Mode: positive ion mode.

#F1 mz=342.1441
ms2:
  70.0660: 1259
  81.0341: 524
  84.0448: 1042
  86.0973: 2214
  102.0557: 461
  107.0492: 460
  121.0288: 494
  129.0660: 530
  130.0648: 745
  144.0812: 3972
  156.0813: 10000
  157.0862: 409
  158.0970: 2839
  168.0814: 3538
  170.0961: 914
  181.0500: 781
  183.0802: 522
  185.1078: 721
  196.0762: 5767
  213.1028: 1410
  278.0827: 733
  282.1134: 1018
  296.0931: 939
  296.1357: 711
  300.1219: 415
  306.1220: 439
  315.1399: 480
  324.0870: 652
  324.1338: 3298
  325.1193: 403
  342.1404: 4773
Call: Ion C18H20N3O4+, likely [M+H]+ of C18H19N3O4; structure open. Confidence 0.84. Observed at 576 s.
Fragment ions: 70.0660: C4H8N+; 81.0341: C5H5O+; 84.0448: C4H6NO+; 86.0973: C5H12N+; 102.0557: C4H8NO2+; 107.0492: C7H7O+; 121.0288: C7H5O2+; 129.0660: C5H9N2O2+; 130.0648: C9H8N+; 144.0812: C10H10N+ loss of C8H10N2O4; 156.0813: C11H10N+ loss of C7H10N2O4; 158.0970: C11H12N+ loss of C7H8N2O4; 168.0814: C12H10N+ loss of C6H10N2O4; 181.0500: C9H9O4+ loss of C9H11N3; 185.1078: C12H13N2+ loss of C6H7NO4; 196.0762: C13H10NO+ loss of C5H10N2O3; 213.1028: C13H13N2O+ loss of C5H7NO3; 278.0827: C17H12NO3+ loss of CH8N2O; 282.1134: C17H16NO3+ loss of CH4N2O; 296.0931: C17H14NO4+ loss of CH6N2; 325.1193: C18H17N2O4+ loss of NH3

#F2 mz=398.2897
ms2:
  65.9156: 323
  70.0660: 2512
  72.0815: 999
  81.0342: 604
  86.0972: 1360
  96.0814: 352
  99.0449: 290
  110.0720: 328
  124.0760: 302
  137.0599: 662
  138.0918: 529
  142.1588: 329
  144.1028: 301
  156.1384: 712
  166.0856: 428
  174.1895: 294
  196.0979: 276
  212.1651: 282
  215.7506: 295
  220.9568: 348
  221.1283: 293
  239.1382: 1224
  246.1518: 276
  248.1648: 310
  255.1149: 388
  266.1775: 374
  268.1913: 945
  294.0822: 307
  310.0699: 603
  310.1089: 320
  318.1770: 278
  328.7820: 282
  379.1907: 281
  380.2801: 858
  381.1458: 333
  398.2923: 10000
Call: The ion is C22H40NO5+. Confidence 0.94. Observed at 576 s.
Fragment ions: 70.0660: C4H8N+; 72.0815: C4H10N+; 81.0342: C5H5O+; 86.0972: C5H12N+; 96.0814: C6H10N+; 99.0449: C5H7O2+; 124.0760: C7H10NO+; 137.0599: C8H9O2+; 138.0918: C8H12NO+; 142.1588: C9H20N+; 144.1028: C7H14NO2+; 156.1384: C9H18NO+; 196.0979: C10H14NO3+; 212.1651: C12H22NO2+ loss of C10H18O3; 268.1913: C15H26NO3+ loss of C7H14O2; 380.2801: C22H38NO4+ loss of H2O; 398.2923: C22H40NO5+ precursor

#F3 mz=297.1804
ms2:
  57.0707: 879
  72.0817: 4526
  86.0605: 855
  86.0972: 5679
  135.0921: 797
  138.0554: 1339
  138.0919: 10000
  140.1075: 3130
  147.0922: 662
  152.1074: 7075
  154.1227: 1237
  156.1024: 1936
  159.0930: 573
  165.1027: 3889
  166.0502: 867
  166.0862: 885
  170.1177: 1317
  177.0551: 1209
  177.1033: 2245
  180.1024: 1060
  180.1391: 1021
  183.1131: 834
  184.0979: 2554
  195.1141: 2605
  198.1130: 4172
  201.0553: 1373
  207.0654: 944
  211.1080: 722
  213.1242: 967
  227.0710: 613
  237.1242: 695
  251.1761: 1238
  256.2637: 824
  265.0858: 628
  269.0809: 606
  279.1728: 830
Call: Best ion formula, uncertain: C15H25N2O4+. Confidence 0.84. Observed at 577 s.
Fragment ions: 57.0707: C4H9+; 72.0817: C4H10N+; 86.0605: C4H8NO+; 86.0972: C5H12N+; 135.0921: C8H11N2+ loss of C7H14O4; 138.0554: C7H8NO2+ loss of C8H17NO2; 138.0919: C8H12NO+ loss of C7H13NO3; 140.1075: C8H14NO+ loss of C7H11NO3; 147.0922: C9H11N2+ loss of C6H14O4; 152.1074: C9H14NO+ loss of C6H11NO3; 154.1227: C9H16NO+ loss of C6H9NO3; 156.1024: C8H14NO2+ loss of C7H11NO2; 159.0930: C10H11N2+ loss of C5H14O4; 165.1027: C9H13N2O+ loss of C6H12O3; 166.0502: C8H8NO3+ loss of C7H17NO; 166.0862: C9H12NO2+ loss of C6H13NO2; 170.1177: C9H16NO2+ loss of C6H9NO2; 177.1033: C10H13N2O+ loss of C5H12O3; 180.1024: C10H14NO2+ loss of C5H11NO2; 180.1391: C11H18NO+ loss of C4H7NO3; 183.1131: C9H15N2O2+ loss of C6H10O2; 184.0979: C9H14NO3+ loss of C6H11NO; 195.1141: C10H15N2O2+ loss of C5H10O2; 198.1130: C10H16NO3+ loss of C5H9NO; 211.1080: C10H15N2O3+ loss of C5H10O; 213.1242: C10H17N2O3+ loss of C5H8O; 237.1242: C12H17N2O3+ loss of C3H8O; 251.1761: C14H23N2O2+ loss of CH2O2

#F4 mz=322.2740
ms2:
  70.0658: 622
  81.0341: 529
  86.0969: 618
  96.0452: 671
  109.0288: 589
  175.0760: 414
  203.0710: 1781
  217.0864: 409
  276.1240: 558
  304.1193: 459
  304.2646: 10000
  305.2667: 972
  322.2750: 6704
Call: Ion C20H36NO2+, likely [M+H]+ of C20H35NO2; structure open. Confidence 0.84. Observed at 577 s.
Fragment ions: 70.0658: C4H8N+; 81.0341: C5H5O+; 86.0969: C5H12N+; 96.0452: C5H6NO+; 109.0288: C6H5O2+; 304.2646: C20H34NO+ loss of H2O; 322.2750: C20H36NO2+ precursor

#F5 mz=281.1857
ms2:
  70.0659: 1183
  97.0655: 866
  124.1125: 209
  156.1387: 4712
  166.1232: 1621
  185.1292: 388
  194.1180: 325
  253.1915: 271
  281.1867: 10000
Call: The ion is C15H25N2O3+. Likely class: Carboxylic acids and derivatives. Confidence 0.95. Observed at 578 s.
Fragment ions: 70.0659: C4H8N+; 97.0655: C6H9O+ loss of C9H16N2O2; 124.1125: C8H14N+ loss of C7H11NO3; 156.1387: C9H18NO+ loss of C6H7NO2; 166.1232: C10H16NO+ loss of C5H9NO2; 185.1292: C9H17N2O2+ loss of C6H8O; 194.1180: C11H16NO2+ loss of C4H9NO; 253.1915: C14H25N2O2+ loss of CO; 281.1867: C15H25N2O3+ precursor

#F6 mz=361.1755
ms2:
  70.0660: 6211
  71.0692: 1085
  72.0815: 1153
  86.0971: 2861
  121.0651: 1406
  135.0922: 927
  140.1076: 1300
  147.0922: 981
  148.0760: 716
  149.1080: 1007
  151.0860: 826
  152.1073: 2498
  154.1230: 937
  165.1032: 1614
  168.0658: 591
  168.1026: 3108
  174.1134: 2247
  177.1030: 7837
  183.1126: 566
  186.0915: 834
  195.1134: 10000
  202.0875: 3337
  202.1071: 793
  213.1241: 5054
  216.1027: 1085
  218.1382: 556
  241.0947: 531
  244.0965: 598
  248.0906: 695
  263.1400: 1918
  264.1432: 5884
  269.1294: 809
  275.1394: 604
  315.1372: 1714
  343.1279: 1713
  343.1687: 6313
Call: Ion C19H25N2O5+, likely [M+H]+ of C19H24N2O5; structure open. Likely class: Carboxylic acids and derivatives. Confidence 0.96. Observed at 578 s.
Fragment ions: 70.0660: C4H8N+; 72.0815: C4H10N+; 86.0971: C5H12N+; 121.0651: C8H9O+; 135.0922: C8H11N2+; 140.1076: C8H14NO+; 147.0922: C9H11N2+; 148.0760: C9H10NO+; 149.1080: C9H13N2+; 152.1073: C9H14NO+; 154.1230: C9H16NO+; 165.1032: C9H13N2O+ loss of C10H12O4; 168.0658: C8H10NO3+ loss of C11H15NO2; 168.1026: C9H14NO2+ loss of C10H11NO3; 174.1134: C8H16NO3+ loss of C11H9NO2; 177.1030: C10H13N2O+ loss of C9H12O4; 183.1126: C9H15N2O2+ loss of C10H10O3; 186.0915: C12H12NO+ loss of C7H13NO4; 195.1134: C10H15N2O2+ loss of C9H10O3; 202.0875: C12H12NO2+ loss of C7H13NO3; 213.1241: C10H17N2O3+ loss of C9H8O2; 216.1027: C13H14NO2+ loss of C6H11NO3; 263.1400: C14H19N2O3+ loss of C5H6O2; 269.1294: C16H17N2O2+ loss of C3H8O3; 275.1394: C15H19N2O3+ loss of C4H6O2

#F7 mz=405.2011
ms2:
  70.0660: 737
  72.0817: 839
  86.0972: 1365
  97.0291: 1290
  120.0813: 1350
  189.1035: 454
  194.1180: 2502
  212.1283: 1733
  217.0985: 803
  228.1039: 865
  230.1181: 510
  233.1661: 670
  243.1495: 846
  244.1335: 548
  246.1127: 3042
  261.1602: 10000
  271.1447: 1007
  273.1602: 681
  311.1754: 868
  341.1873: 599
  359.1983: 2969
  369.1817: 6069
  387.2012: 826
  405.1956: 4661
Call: The ion is C21H29N2O6+. Likely class: Carboxylic acids and derivatives. Confidence 0.99. Observed at 578 s.
Fragment ions: 70.0660: C4H8N+; 72.0817: C4H10N+; 86.0972: C5H12N+; 97.0291: C5H5O2+; 120.0813: C8H10N+; 189.1035: C11H13N2O+; 194.1180: C11H16NO2+; 212.1283: C11H18NO3+ loss of C10H11NO3; 217.0985: C12H13N2O2+ loss of C9H16O4; 230.1181: C14H16NO2+ loss of C7H13NO4; 233.1661: C14H21N2O+ loss of C7H8O5; 243.1495: C15H19N2O+ loss of C6H10O5; 244.1335: C15H18NO2+ loss of C6H11NO4; 246.1127: C14H16NO3+ loss of C7H13NO3; 261.1602: C15H21N2O2+ loss of C6H8O4; 271.1447: C16H19N2O2+ loss of C5H10O4; 273.1602: C16H21N2O2+ loss of C5H8O4; 341.1873: C20H25N2O3+ loss of CH2O2 + H2O; 359.1983: C20H27N2O4+ loss of CH2O2; 369.1817: C21H25N2O4+ loss of 2 H2O

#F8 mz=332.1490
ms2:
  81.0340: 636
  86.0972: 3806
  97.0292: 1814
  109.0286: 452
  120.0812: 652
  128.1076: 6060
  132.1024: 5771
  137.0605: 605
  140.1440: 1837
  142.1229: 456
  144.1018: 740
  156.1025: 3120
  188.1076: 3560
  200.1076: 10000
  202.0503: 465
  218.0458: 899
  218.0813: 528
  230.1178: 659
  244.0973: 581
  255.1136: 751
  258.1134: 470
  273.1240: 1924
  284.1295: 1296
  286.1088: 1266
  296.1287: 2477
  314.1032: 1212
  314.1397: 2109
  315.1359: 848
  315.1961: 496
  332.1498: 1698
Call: Ion C18H22NO5+, likely [M+H]+ of C18H21NO5; structure open. Confidence 0.84. Observed at 579 s.
Fragment ions: 81.0340: C5H5O+; 86.0972: C5H12N+; 97.0292: C5H5O2+; 109.0286: C6H5O2+; 120.0812: C8H10N+; 128.1076: C7H14NO+; 132.1024: C6H14NO2+; 137.0605: C8H9O2+ loss of C10H13NO3; 142.1229: C8H16NO+ loss of C10H6O4; 144.1018: C7H14NO2+ loss of C11H8O3; 156.1025: C8H14NO2+ loss of C10H8O3; 188.1076: C12H14NO+ loss of C6H8O4; 200.1076: C13H14NO+ loss of C5H8O4; 202.0503: C11H8NO3+ loss of C7H14O2; 218.0458: C11H8NO4+ loss of C7H14O; 218.0813: C12H12NO3+ loss of C6H10O2; 230.1178: C14H16NO2+ loss of C4H6O3; 244.0973: C14H14NO3+ loss of C4H8O2; 258.1134: C15H16NO3+ loss of C3H6O2; 284.1295: C17H18NO3+ loss of CH4O2; 286.1088: C16H16NO4+ loss of C2H6O; 296.1287: C18H18NO3+ loss of 2 H2O; 314.1397: C18H20NO4+ loss of H2O; 332.1498: C18H22NO5+ precursor

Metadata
Source given for the study: cereal vinegar sediment (food)
Acquired on: Q Exactive HF-X
Study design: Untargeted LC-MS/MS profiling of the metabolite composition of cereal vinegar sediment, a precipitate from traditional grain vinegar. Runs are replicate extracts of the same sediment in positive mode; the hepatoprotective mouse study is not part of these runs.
Method: positive mode, HSS T3, Q Exactive HF-X
Extract: 80% methanol
Material: cereal vinegar sediment
Study: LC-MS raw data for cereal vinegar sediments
